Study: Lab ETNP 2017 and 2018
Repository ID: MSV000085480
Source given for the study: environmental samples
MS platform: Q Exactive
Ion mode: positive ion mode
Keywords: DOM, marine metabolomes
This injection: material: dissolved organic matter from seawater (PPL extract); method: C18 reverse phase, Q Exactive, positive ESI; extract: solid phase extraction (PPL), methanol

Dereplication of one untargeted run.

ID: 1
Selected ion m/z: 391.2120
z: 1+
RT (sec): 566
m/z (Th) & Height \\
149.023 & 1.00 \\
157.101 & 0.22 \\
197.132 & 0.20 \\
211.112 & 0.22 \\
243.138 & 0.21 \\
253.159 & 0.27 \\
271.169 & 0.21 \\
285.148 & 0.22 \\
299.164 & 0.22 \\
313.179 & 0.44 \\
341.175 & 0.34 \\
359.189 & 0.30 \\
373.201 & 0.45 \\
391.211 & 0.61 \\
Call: Ion formula C22H31O6+; adduct and structure open. Confidence 1.00.
Peak formulas, by exact mass: 149.023 C8H5O3+ | 157.101 C12H13+ | 197.132 C15H17+ | 211.112 C15H15O+ | 243.138 C16H19O2+ | 253.159 C18H21O+ | 271.169 C18H23O2+ | 285.148 C18H21O3+ | 299.164 C19H23O3+ (C3H8O3 lost) | 313.179 C20H25O3+ (C2H6O3 lost) | 341.175 C21H25O4+ (CH6O2 lost) | 373.201 C22H29O5+ (H2O lost) | 391.211 C22H31O6+ precursor

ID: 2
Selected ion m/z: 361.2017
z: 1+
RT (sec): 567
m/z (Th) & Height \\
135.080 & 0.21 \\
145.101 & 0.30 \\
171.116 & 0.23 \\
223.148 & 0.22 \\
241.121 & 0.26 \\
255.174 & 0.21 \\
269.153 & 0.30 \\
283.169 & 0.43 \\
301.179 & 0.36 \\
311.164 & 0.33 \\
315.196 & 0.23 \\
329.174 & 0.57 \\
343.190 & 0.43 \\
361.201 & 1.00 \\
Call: Ion formula C21H29O5+; adduct and structure open. Confidence 1.00.
Peak formulas, by exact mass: 135.080 C9H11O+ | 145.101 C11H13+ | 171.116 C13H15+ | 223.148 C17H19+ | 255.174 C18H23O+ | 269.153 C18H21O2+ (C3H8O3 lost) | 283.169 C19H23O2+ (C2H6O3 lost) | 301.179 C19H25O3+ (C2H4O2 lost) | 311.164 C20H23O3+ (CH6O2 lost) | 315.196 C20H27O3+ (CH2O2 lost) | 329.174 C20H25O4+ (CH4O lost) | 343.190 C21H27O4+ (H2O lost) | 361.201 C21H29O5+ precursor

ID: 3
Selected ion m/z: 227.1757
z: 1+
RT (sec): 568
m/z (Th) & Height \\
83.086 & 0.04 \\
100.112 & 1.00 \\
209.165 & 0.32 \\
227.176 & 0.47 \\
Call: Ion formula C12H23N2O2+; adduct and structure open. Confidence 1.00.
Peak formulas, by exact mass: 83.086 C6H11+ | 100.112 C6H14N+ | 209.165 C12H21N2O+ (H2O lost) | 227.176 C12H23N2O2+ precursor

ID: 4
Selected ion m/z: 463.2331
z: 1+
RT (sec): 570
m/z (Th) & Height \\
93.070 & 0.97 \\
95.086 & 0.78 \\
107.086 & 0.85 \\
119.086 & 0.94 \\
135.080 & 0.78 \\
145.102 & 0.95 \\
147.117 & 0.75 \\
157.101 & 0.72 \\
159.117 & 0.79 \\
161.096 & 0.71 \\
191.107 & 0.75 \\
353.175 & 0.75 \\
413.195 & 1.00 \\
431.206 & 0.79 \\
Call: Ion formula C25H35O8+; adduct and structure open. Confidence 0.98.
Peak formulas, by exact mass: 93.070 C7H9+ | 95.086 C7H11+ | 107.086 C8H11+ | 119.086 C9H11+ | 135.080 C9H11O+ | 145.102 C11H13+ | 147.117 C11H15+ | 157.101 C12H13+ | 159.117 C12H15+ | 161.096 C11H13O+ | 191.107 C12H15O2+ | 353.175 C22H25O4+ | 413.195 C24H29O6+ (CH6O2 lost) | 431.206 C24H31O7+ (CH4O lost)

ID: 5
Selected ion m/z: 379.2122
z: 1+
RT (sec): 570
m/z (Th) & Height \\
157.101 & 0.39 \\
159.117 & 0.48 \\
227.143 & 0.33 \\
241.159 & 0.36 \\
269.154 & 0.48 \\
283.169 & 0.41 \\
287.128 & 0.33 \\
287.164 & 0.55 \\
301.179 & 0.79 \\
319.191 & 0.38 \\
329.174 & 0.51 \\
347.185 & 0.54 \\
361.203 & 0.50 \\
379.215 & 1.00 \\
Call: Unknown.

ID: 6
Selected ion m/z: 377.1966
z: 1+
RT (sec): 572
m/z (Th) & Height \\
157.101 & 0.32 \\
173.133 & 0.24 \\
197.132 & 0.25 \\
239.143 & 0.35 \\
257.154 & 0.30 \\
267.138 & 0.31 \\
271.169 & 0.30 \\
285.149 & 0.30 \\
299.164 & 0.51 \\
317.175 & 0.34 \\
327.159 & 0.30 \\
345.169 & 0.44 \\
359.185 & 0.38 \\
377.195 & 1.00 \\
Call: Ion formula C21H29O6+; adduct and structure open. Likely class: Prenol lipids. Confidence 1.00.
Peak formulas, by exact mass: 157.101 C12H13+ | 173.133 C13H17+ | 197.132 C15H17+ | 239.143 C17H19O+ | 257.154 C17H21O2+ | 267.138 C18H19O2+ | 271.169 C18H23O2+ | 285.149 C18H21O3+ (C3H8O3 lost) | 299.164 C19H23O3+ (C2H6O3 lost) | 317.175 C19H25O4+ (C2H4O2 lost) | 327.159 C20H23O4+ (CH6O2 lost) | 345.169 C20H25O5+ (CH4O lost) | 359.185 C21H27O5+ (H2O lost) | 377.195 C21H29O6+ precursor

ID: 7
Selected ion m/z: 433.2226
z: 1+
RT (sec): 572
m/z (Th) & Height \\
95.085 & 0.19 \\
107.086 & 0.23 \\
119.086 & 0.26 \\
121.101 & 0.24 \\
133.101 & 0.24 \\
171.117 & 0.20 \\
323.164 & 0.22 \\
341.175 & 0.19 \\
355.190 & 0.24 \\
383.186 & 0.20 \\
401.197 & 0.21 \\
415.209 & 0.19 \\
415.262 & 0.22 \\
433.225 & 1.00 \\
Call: Unassigned.

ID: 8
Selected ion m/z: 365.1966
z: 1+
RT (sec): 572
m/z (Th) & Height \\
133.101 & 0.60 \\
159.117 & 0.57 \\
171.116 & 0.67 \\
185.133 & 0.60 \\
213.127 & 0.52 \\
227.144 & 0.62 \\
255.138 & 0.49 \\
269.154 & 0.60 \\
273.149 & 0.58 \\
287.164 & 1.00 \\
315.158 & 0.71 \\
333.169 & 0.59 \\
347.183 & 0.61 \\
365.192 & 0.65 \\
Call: Ion formula C20H29O6+; adduct and structure open. Confidence 1.00.
Peak formulas, by exact mass: 133.101 C10H13+ | 159.117 C12H15+ | 171.116 C13H15+ | 185.133 C14H17+ | 213.127 C15H17O+ | 227.144 C16H19O+ | 255.138 C17H19O2+ | 269.154 C18H21O2+ (C2H8O4 lost) | 273.149 C17H21O3+ (C3H8O3 lost) | 287.164 C18H23O3+ (C2H6O3 lost) | 315.158 C19H23O4+ (CH6O2 lost) | 333.169 C19H25O5+ (CH4O lost) | 365.192 C20H29O6+ precursor

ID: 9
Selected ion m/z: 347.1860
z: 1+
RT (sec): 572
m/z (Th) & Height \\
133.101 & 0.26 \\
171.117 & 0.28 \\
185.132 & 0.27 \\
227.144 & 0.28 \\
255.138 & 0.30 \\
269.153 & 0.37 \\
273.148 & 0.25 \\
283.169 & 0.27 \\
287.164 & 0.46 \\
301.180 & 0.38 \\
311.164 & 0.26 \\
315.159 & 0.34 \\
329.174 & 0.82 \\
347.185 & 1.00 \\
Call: Ion formula C20H27O5+; adduct and structure open. Confidence 0.99.
Peak formulas, by exact mass: 133.101 C10H13+ | 171.117 C13H15+ | 185.132 C14H17+ | 227.144 C16H19O+ | 255.138 C17H19O2+ (C3H8O3 lost) | 269.153 C18H21O2+ (C2H6O3 lost) | 273.148 C17H21O3+ (C3H6O2 lost) | 283.169 C19H23O2+ (CH2O2 + H2O lost) | 287.164 C18H23O3+ (C2H4O2 lost) | 301.180 C19H25O3+ (CH2O2 lost) | 311.164 C20H23O3+ (2 H2O lost) | 315.159 C19H23O4+ (CH4O lost) | 329.174 C20H25O4+ (H2O lost) | 347.185 C20H27O5+ precursor

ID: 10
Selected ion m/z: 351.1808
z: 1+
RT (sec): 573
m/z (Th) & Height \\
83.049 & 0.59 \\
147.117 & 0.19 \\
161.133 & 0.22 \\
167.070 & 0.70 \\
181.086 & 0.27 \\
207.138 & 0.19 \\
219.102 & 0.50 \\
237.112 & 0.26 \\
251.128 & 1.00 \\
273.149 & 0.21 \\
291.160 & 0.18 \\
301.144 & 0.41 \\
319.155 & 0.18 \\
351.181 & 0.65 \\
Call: Ion formula C19H27O6+; adduct and structure open. Confidence 0.97.
Peak formulas, by exact mass: 83.049 C5H7O+ | 147.117 C11H15+ | 161.133 C12H17+ | 167.070 C9H11O3+ | 181.086 C10H13O3+ | 207.138 C13H19O2+ | 219.102 C13H15O3+ | 237.112 C13H17O4+ | 251.128 C14H19O4+ | 273.149 C17H21O3+ (C2H6O3 lost) | 291.160 C17H23O4+ (C2H4O2 lost) | 301.144 C18H21O4+ (CH6O2 lost) | 319.155 C18H23O5+ (CH4O lost) | 351.181 C19H27O6+ precursor

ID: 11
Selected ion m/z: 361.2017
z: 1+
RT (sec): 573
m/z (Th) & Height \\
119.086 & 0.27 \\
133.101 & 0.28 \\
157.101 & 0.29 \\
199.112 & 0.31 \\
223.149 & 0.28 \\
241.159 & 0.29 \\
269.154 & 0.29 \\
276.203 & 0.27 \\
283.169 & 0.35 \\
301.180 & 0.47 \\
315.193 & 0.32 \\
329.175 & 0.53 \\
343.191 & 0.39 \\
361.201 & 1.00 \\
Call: Ion formula C21H29O5+; adduct and structure open. Confidence 1.00.
Peak formulas, by exact mass: 119.086 C9H11+ | 133.101 C10H13+ | 157.101 C12H13+ | 199.112 C14H15O+ | 223.149 C17H19+ | 241.159 C17H21O+ | 269.154 C18H21O2+ (C3H8O3 lost) | 283.169 C19H23O2+ (C2H6O3 lost) | 301.180 C19H25O3+ (C2H4O2 lost) | 329.175 C20H25O4+ (CH4O lost) | 343.191 C21H27O4+ (H2O lost) | 361.201 C21H29O5+ precursor

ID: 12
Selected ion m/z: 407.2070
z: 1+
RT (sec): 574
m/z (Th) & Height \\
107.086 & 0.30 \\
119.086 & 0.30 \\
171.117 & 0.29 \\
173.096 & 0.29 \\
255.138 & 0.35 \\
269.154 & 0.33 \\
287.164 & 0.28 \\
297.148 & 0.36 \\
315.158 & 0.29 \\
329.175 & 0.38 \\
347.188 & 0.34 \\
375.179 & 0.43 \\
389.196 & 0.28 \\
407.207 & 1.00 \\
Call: Ion formula C22H31O7+; adduct and structure open. Confidence 1.00.
Peak formulas, by exact mass: 107.086 C8H11+ | 119.086 C9H11+ | 171.117 C13H15+ | 173.096 C12H13O+ | 255.138 C17H19O2+ | 269.154 C18H21O2+ | 287.164 C18H23O3+ | 297.148 C19H21O3+ | 315.158 C19H23O4+ (C3H8O3 lost) | 329.175 C20H25O4+ (C2H6O3 lost) | 375.179 C21H27O6+ (CH4O lost) | 389.196 C22H29O6+ (H2O lost) | 407.207 C22H31O7+ precursor

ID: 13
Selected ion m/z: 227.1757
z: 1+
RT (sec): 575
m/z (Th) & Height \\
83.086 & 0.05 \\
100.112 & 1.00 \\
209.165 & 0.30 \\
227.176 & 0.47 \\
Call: Ion formula C12H23N2O2+; adduct and structure open. Confidence 1.00.
Peak formulas, by exact mass: 83.086 C6H11+ | 100.112 C6H14N+ | 209.165 C12H21N2O+ (H2O lost) | 227.176 C12H23N2O2+ precursor

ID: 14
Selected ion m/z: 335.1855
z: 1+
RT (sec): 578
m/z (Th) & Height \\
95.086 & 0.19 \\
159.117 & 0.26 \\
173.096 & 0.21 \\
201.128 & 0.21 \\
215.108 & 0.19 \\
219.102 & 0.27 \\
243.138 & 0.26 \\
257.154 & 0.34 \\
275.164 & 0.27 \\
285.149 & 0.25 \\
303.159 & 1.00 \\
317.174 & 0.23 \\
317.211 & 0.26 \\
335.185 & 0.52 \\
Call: Ion formula C19H27O5+; adduct and structure open. Confidence 1.00.
Peak formulas, by exact mass: 95.086 C7H11+ | 159.117 C12H15+ | 173.096 C12H13O+ | 201.128 C14H17O+ | 215.108 C14H15O2+ | 219.102 C13H15O3+ | 243.138 C16H19O2+ (C3H8O3 lost) | 257.154 C17H21O2+ (C2H6O3 lost) | 275.164 C17H23O3+ (C2H4O2 lost) | 285.149 C18H21O3+ (CH6O2 lost) | 303.159 C18H23O4+ (CH4O lost) | 317.174 C19H25O4+ (H2O lost) | 335.185 C19H27O5+ precursor

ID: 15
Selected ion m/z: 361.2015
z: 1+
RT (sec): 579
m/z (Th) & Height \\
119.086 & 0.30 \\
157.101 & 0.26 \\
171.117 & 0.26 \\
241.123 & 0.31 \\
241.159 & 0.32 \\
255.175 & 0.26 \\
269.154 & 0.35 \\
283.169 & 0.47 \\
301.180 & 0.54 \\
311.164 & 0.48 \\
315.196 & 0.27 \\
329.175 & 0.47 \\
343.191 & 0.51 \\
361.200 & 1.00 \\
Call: Ion formula C21H29O5+; adduct and structure open. Confidence 1.00.
Peak formulas, by exact mass: 119.086 C9H11+ | 157.101 C12H13+ | 171.117 C13H15+ | 241.123 C16H17O2+ | 241.159 C17H21O+ | 255.175 C18H23O+ | 269.154 C18H21O2+ (C3H8O3 lost) | 283.169 C19H23O2+ (C2H6O3 lost) | 301.180 C19H25O3+ (C2H4O2 lost) | 311.164 C20H23O3+ (CH6O2 lost) | 315.196 C20H27O3+ (CH2O2 lost) | 329.175 C20H25O4+ (CH4O lost) | 343.191 C21H27O4+ (H2O lost) | 361.200 C21H29O5+ precursor

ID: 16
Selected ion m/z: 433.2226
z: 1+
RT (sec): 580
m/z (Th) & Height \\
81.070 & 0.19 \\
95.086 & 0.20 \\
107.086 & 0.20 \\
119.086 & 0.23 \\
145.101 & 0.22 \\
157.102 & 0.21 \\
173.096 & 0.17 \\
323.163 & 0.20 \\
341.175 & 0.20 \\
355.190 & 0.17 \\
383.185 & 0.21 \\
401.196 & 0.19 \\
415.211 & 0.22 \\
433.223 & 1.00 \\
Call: Ion formula C24H33O7+; adduct and structure open. Confidence 0.99.
Peak formulas, by exact mass: 81.070 C6H9+ | 95.086 C7H11+ | 107.086 C8H11+ | 119.086 C9H11+ | 145.101 C11H13+ | 157.102 C12H13+ | 173.096 C12H13O+ | 323.163 C21H23O3+ | 341.175 C21H25O4+ (C3H8O3 lost) | 355.190 C22H27O4+ (C2H6O3 lost) | 383.185 C23H27O5+ (CH6O2 lost) | 401.196 C23H29O6+ (CH4O lost) | 415.211 C24H31O6+ (H2O lost) | 433.223 C24H33O7+ precursor

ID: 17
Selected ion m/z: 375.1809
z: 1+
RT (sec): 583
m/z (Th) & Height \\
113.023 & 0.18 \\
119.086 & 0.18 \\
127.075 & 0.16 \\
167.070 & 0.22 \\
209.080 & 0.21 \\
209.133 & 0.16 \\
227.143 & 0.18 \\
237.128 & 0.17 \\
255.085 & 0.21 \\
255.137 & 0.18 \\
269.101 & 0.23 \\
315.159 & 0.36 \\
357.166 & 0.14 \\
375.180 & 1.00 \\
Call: Ion formula C21H27O6+; adduct and structure open. Confidence 0.99.
Peak formulas, by exact mass: 113.023 C5H5O3+ | 119.086 C9H11+ | 127.075 C7H11O2+ | 167.070 C9H11O3+ | 209.080 C11H13O4+ | 209.133 C16H17+ | 227.143 C16H19O+ | 237.128 C17H17O+ | 255.137 C17H19O2+ | 269.101 C13H17O6+ | 315.159 C19H23O4+ (C2H4O2 lost) | 375.180 C21H27O6+ precursor

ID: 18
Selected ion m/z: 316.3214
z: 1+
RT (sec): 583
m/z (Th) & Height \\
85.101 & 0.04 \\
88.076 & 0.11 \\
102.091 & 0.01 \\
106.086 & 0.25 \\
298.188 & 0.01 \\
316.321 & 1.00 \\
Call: Ion formula C19H42NO2+; adduct and structure open. Confidence 1.00.
Peak formulas, by exact mass: 85.101 C6H13+ | 316.321 C19H42NO2+ precursor

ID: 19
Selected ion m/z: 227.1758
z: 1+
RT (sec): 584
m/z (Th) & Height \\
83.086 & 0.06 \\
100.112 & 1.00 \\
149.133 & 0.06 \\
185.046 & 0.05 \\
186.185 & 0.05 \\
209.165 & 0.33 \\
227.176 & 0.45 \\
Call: Ion formula C12H23N2O2+; adduct and structure open. Confidence 1.00.
Peak formulas, by exact mass: 83.086 C6H11+ | 100.112 C6H14N+ | 149.133 C11H17+ (CH6N2O2 lost) | 209.165 C12H21N2O+ (H2O lost) | 227.176 C12H23N2O2+ precursor

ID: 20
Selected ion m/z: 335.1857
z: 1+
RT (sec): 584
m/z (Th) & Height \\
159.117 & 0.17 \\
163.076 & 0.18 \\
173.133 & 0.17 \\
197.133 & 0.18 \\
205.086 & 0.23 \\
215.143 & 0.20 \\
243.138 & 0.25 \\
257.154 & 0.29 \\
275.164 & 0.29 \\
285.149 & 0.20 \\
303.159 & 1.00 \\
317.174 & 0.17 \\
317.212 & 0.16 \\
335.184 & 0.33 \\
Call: Ion formula C19H27O5+; adduct and structure open. Confidence 1.00.
Peak formulas, by exact mass: 159.117 C12H15+ | 163.076 C10H11O2+ | 173.133 C13H17+ | 197.133 C15H17+ | 205.086 C12H13O3+ | 215.143 C15H19O+ | 243.138 C16H19O2+ (C3H8O3 lost) | 257.154 C17H21O2+ (C2H6O3 lost) | 275.164 C17H23O3+ (C2H4O2 lost) | 285.149 C18H21O3+ (CH6O2 lost) | 303.159 C18H23O4+ (CH4O lost) | 317.174 C19H25O4+ (H2O lost) | 335.184 C19H27O5+ precursor

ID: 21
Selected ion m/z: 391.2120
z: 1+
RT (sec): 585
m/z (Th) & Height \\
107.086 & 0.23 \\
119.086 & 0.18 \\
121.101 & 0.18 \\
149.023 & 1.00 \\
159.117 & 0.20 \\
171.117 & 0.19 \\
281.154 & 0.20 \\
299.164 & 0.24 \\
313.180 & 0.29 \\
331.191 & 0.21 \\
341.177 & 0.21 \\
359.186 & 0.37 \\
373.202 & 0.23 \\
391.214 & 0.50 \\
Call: Ion formula C22H31O6+; adduct and structure open. Confidence 1.00.
Peak formulas, by exact mass: 107.086 C8H11+ | 119.086 C9H11+ | 121.101 C9H13+ | 149.023 C8H5O3+ | 159.117 C12H15+ | 171.117 C13H15+ | 281.154 C19H21O2+ | 299.164 C19H23O3+ (C3H8O3 lost) | 313.180 C20H25O3+ (C2H6O3 lost) | 331.191 C20H27O4+ (C2H4O2 lost) | 359.186 C21H27O5+ (CH4O lost) | 373.202 C22H29O5+ (H2O lost) | 391.214 C22H31O6+ precursor

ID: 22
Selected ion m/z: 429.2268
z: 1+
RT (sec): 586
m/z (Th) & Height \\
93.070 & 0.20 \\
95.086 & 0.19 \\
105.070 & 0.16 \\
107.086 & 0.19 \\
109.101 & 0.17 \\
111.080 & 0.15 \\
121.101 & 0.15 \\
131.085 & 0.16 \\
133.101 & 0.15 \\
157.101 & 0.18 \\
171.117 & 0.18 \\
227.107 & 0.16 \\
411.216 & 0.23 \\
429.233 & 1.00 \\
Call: No annotation.

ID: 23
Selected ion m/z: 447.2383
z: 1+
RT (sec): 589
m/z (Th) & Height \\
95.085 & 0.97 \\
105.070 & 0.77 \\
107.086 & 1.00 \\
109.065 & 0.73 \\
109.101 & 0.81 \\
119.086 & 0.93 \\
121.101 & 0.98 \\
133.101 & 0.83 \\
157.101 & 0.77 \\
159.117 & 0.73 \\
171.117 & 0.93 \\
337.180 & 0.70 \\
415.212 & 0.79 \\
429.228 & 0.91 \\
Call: Unknown.

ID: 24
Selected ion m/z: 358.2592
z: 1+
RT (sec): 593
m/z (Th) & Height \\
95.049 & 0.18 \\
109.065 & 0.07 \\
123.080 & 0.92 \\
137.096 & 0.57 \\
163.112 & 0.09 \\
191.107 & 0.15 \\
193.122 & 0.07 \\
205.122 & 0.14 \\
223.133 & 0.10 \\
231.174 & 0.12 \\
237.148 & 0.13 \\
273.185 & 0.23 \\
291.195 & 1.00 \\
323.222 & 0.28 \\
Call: C19H36NO5+; most likely C19H32O5 as [M+NH4]+. No structure assigned. Confidence 0.99.
Peak formulas, by exact mass: 95.049 C6H7O+ | 109.065 C7H9O+ | 123.080 C8H11O+ | 137.096 C9H13O+ | 163.112 C11H15O+ | 191.107 C12H15O2+ | 193.122 C12H17O2+ | 231.174 C16H23O+ | 273.185 C18H25O2+ (CH11NO3 lost) | 291.195 C18H27O3+ (CH9NO2 lost) | 323.222 C19H31O4+ (H2O + NH3 lost)

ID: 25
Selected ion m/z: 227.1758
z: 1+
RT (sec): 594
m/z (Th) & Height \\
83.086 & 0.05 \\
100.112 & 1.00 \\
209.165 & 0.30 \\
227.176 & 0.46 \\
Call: Ion formula C12H23N2O2+; adduct and structure open. Confidence 1.00.
Peak formulas, by exact mass: 83.086 C6H11+ | 100.112 C6H14N+ | 209.165 C12H21N2O+ (H2O lost) | 227.176 C12H23N2O2+ precursor

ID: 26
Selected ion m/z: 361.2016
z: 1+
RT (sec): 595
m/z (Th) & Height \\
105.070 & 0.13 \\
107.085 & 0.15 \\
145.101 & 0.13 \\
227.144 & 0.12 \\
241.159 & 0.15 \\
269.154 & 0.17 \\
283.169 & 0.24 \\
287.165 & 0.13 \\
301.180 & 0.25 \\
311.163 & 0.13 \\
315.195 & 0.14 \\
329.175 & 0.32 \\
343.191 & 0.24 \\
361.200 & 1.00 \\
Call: Ion formula C21H29O5+; adduct and structure open. Confidence 1.00.
Peak formulas, by exact mass: 105.070 C8H9+ | 107.085 C8H11+ | 145.101 C11H13+ | 227.144 C16H19O+ | 241.159 C17H21O+ | 269.154 C18H21O2+ (C3H8O3 lost) | 283.169 C19H23O2+ (C2H6O3 lost) | 287.165 C18H23O3+ (C3H6O2 lost) | 301.180 C19H25O3+ (C2H4O2 lost) | 311.163 C20H23O3+ (CH6O2 lost) | 315.195 C20H27O3+ (CH2O2 lost) | 329.175 C20H25O4+ (CH4O lost) | 343.191 C21H27O4+ (H2O lost) | 361.200 C21H29O5+ precursor

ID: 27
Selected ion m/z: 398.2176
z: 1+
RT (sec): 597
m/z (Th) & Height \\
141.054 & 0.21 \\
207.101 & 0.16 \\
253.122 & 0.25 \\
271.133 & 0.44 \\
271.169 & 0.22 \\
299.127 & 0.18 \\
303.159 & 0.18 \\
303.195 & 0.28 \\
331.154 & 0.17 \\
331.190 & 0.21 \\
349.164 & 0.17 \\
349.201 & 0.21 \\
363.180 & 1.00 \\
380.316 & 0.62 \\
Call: C20H32NO7+; most likely C20H28O7 as [M+NH4]+. No structure assigned. Confidence 0.97.
Peak formulas, by exact mass: 141.054 C7H9O3+ | 207.101 C12H15O3+ | 253.122 C17H17O2+ | 271.133 C17H19O3+ | 271.169 C18H23O2+ | 299.127 C18H19O4+ (C2H13NO3 lost) | 303.159 C18H23O4+ (C2H9NO3 lost) | 303.195 C19H27O3+ (CH5NO4 lost) | 331.154 C19H23O5+ (CH9NO2 lost) | 349.164 C19H25O6+ (CH7NO lost) | 363.180 C20H27O6+ (H2O + NH3 lost)

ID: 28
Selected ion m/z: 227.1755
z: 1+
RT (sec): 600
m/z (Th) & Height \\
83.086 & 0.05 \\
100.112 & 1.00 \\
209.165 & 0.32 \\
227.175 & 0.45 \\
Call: Ion formula C12H23N2O2+; adduct and structure open. Confidence 1.00.
Peak formulas, by exact mass: 83.086 C6H11+ | 100.112 C6H14N+ | 209.165 C12H21N2O+ (H2O lost) | 227.175 C12H23N2O2+ precursor

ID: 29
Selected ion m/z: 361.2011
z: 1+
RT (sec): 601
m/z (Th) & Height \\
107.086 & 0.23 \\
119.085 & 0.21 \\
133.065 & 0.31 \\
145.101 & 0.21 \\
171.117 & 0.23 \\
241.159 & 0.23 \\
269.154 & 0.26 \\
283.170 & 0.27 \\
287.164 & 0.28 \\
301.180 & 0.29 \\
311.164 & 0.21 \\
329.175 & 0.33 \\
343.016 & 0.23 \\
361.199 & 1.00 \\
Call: Ion formula C21H29O5+; adduct and structure open. Confidence 1.00.
Peak formulas, by exact mass: 107.086 C8H11+ | 119.085 C9H11+ | 133.065 C9H9O+ | 145.101 C11H13+ | 171.117 C13H15+ | 241.159 C17H21O+ | 269.154 C18H21O2+ (C3H8O3 lost) | 283.170 C19H23O2+ (C2H6O3 lost) | 287.164 C18H23O3+ (C3H6O2 lost) | 301.180 C19H25O3+ (C2H4O2 lost) | 311.164 C20H23O3+ (CH6O2 lost) | 329.175 C20H25O4+ (CH4O lost) | 361.199 C21H29O5+ precursor

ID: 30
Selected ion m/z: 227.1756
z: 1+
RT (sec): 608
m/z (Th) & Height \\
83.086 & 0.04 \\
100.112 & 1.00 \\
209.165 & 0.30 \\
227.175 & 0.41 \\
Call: Ion formula C12H23N2O2+; adduct and structure open. Confidence 1.00.
Peak formulas, by exact mass: 83.086 C6H11+ | 100.112 C6H14N+ | 209.165 C12H21N2O+ (H2O lost) | 227.175 C12H23N2O2+ precursor

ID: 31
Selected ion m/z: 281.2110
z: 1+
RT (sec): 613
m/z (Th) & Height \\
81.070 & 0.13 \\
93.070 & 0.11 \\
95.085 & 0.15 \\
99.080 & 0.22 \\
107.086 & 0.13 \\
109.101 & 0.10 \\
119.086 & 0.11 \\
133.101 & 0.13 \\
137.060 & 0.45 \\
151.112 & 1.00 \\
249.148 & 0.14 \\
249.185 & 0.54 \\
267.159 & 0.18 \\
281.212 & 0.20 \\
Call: Ion formula C17H29O3+; adduct and structure open. Confidence 0.99.
Peak formulas, by exact mass: 81.070 C6H9+ | 93.070 C7H9+ | 95.085 C7H11+ | 99.080 C6H11O+ | 107.086 C8H11+ | 109.101 C8H13+ | 119.086 C9H11+ | 133.101 C10H13+ | 137.060 C8H9O2+ | 151.112 C10H15O+ | 249.185 C16H25O2+ (CH4O lost) | 281.212 C17H29O3+ precursor

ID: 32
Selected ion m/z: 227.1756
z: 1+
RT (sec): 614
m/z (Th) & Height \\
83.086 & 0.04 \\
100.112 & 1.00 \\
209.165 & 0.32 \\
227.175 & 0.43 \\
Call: Ion formula C12H23N2O2+; adduct and structure open. Confidence 1.00.
Peak formulas, by exact mass: 83.086 C6H11+ | 100.112 C6H14N+ | 209.165 C12H21N2O+ (H2O lost) | 227.175 C12H23N2O2+ precursor

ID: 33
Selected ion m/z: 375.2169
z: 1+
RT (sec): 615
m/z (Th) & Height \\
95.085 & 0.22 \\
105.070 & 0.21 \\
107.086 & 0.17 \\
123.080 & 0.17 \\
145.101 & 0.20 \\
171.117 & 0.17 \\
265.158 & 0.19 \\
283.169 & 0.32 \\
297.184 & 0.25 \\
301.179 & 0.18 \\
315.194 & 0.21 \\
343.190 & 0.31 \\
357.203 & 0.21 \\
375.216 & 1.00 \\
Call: Ion formula C22H31O5+; adduct and structure open. Confidence 1.00.
Peak formulas, by exact mass: 95.085 C7H11+ | 105.070 C8H9+ | 107.086 C8H11+ | 123.080 C8H11O+ | 145.101 C11H13+ | 171.117 C13H15+ | 265.158 C19H21O+ | 283.169 C19H23O2+ (C3H8O3 lost) | 297.184 C20H25O2+ (C2H6O3 lost) | 301.179 C19H25O3+ (C3H6O2 lost) | 315.194 C20H27O3+ (C2H4O2 lost) | 343.190 C21H27O4+ (CH4O lost) | 375.216 C22H31O5+ precursor
